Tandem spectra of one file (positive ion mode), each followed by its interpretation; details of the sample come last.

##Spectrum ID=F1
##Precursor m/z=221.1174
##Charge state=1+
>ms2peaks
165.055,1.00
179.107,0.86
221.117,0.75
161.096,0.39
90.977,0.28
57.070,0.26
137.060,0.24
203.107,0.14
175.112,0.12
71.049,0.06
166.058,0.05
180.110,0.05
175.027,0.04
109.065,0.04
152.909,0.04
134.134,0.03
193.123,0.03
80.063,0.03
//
Ion formula C13H17O3+; adduct and structure open. RT = 384 s.
Fragment ions: 57.070 = C4H9+ | 71.049 = C4H7O+ | 137.060 = C8H9O2+ | 161.096 = C11H13O+ | 165.055 = C9H9O3+ | 175.112 = C12H15O+ | 179.107 = C11H15O2+ | 203.107 = C13H15O2+ | 221.117 = C13H17O3+ precursor

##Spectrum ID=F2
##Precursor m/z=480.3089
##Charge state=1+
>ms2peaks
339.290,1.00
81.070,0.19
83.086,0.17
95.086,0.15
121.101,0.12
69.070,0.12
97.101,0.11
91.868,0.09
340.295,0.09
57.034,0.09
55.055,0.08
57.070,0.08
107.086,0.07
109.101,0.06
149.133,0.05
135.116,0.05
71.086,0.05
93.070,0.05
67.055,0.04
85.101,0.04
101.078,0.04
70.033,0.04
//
Level 3: LPE 18:1 | C23H46NO7P | [M+H]+. RT = 376 s.
Fragment ions: 55.055 = C4H7+ | 57.034 = C3H5O+ | 57.070 = C4H9+ | 67.055 = C5H7+ | 69.070 = C5H9+ | 71.086 = C5H11+ | 81.070 = C6H9+ | 83.086 = C6H11+ | 85.101 = C6H13+ | 93.070 = C7H9+ | 95.086 = C7H11+ | 97.101 = C7H13+ | 107.086 = C8H11+ | 109.101 = C8H13+ | 121.101 = C9H13+ | 135.116 = C10H15+ | 149.133 = C11H17+ | 339.290 = C21H39O3+

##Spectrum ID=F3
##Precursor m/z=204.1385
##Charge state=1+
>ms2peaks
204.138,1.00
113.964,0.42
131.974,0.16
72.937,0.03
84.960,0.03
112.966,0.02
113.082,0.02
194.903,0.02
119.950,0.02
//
No annotation. RT = 372 s

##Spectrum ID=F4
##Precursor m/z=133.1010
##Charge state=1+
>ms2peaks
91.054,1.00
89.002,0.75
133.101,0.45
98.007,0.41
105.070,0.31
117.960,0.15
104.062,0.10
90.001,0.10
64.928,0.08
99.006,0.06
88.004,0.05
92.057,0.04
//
Ion formula C10H13+; adduct and structure open. RT = 447 s.
Fragment ions: 91.054 = C7H7+ | 104.062 = C8H8+• | 105.070 = C8H9+ | 133.101 = C10H13+ precursor

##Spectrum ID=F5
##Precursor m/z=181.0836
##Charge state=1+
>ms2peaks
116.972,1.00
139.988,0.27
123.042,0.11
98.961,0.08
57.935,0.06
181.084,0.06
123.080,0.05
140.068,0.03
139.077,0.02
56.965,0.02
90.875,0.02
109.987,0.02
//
No annotation. RT = 510 s

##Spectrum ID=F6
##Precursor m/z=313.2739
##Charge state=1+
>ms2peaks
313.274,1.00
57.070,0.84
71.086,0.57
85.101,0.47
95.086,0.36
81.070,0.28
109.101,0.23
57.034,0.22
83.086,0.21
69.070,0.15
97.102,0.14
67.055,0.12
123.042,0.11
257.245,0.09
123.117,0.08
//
Ion formula C19H37O3+; adduct and structure open. Likely class: Glycerolipids. RT = 466 s.
Fragment ions: 57.034 = C3H5O+ | 57.070 = C4H9+ | 67.055 = C5H7+ | 69.070 = C5H9+ | 71.086 = C5H11+ | 81.070 = C6H9+ | 83.086 = C6H11+ | 85.101 = C6H13+ | 95.086 = C7H11+ | 97.102 = C7H13+ | 109.101 = C8H13+ | 123.117 = C9H15+ | 313.274 = C19H37O3+ precursor

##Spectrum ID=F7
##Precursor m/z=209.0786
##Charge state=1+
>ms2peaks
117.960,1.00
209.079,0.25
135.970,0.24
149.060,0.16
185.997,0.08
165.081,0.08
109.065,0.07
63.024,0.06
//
No confident match or formula. RT = 494 s

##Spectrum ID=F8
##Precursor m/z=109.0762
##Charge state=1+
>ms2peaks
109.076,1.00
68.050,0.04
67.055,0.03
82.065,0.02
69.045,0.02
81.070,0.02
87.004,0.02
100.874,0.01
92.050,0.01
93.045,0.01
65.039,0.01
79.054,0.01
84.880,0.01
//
Ion formula C6H9N2+; adduct and structure open. Likely class: Diazines. RT = 705 s.
Fragment ions: 65.039 = C5H5+ | 67.055 = C5H7+ | 68.050 = C4H6N+ | 69.045 = C3H5N2+ | 82.065 = C5H8N+ | 92.050 = C6H6N+ | 93.045 = C5H5N2+ | 109.076 = C6H9N2+ precursor

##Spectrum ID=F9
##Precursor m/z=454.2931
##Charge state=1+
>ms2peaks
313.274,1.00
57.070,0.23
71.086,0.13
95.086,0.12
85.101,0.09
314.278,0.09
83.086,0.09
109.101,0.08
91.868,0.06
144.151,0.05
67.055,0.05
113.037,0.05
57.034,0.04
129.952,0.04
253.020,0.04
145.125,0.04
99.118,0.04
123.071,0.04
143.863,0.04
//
LPE 16:0, C21H44NO7P, [M+H]+; lysophosphatidylethanolamine by its class-specific fragments. The spectrum gives chain length, not branching or attachment site. RT = 367 s.
Fragment ions: 57.034 = C3H5O+ | 57.070 = C4H9+ | 67.055 = C5H7+ | 71.086 = C5H11+ | 83.086 = C6H11+ | 85.101 = C6H13+ | 95.086 = C7H11+ | 109.101 = C8H13+ | 113.037 = C2H10O3P+ | 313.274 = C19H37O3+

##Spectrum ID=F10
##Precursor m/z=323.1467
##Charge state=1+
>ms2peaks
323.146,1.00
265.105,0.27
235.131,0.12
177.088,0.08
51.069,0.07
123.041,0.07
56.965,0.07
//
C15H24NaO6+; most likely C15H24O6 as [M+Na]+. No structure assigned. RT = 531 s.
Fragment ions: 123.041 = C5H8NaO2+ | 177.088 = C9H14NaO2+ | 235.131 = C12H20NaO3+ | 265.105 = C12H18NaO5+ | 323.146 = C15H24NaO6+ precursor

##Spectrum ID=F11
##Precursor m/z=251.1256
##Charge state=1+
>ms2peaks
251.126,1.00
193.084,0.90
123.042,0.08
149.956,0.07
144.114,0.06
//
Ion formula C12H20NaO4+; adduct and structure open. RT = 559 s.
Fragment ions: 123.042 = C5H8NaO2+ | 193.084 = C9H14NaO3+ | 251.126 = C12H20NaO4+ precursor

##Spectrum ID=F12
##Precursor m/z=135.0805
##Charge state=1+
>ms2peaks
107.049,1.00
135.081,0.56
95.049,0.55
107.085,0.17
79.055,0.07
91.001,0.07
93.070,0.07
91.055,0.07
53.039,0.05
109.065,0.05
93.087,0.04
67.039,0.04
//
Level 2: C9H12O2 | [M+H-H2O]+ | CC(O)COc1ccccc1. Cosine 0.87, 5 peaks. RT = 445 s.
Fragment ions: 79.055 = C6H7+ | 91.055 = C7H7+ | 95.049 = C6H7O+ | 107.049 = C7H7O+ | 107.085 = C8H11+ | 135.081 = C9H11O+ precursor

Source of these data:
Source: Pseudomonas psychrophila
Acquired on: Q Exactive
Preparation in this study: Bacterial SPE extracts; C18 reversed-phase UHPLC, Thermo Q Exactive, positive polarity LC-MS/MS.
Method: C18 RP, positive, Q Exactive
Dataset: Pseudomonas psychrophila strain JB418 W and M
Keywords: bacteria, cheese culture
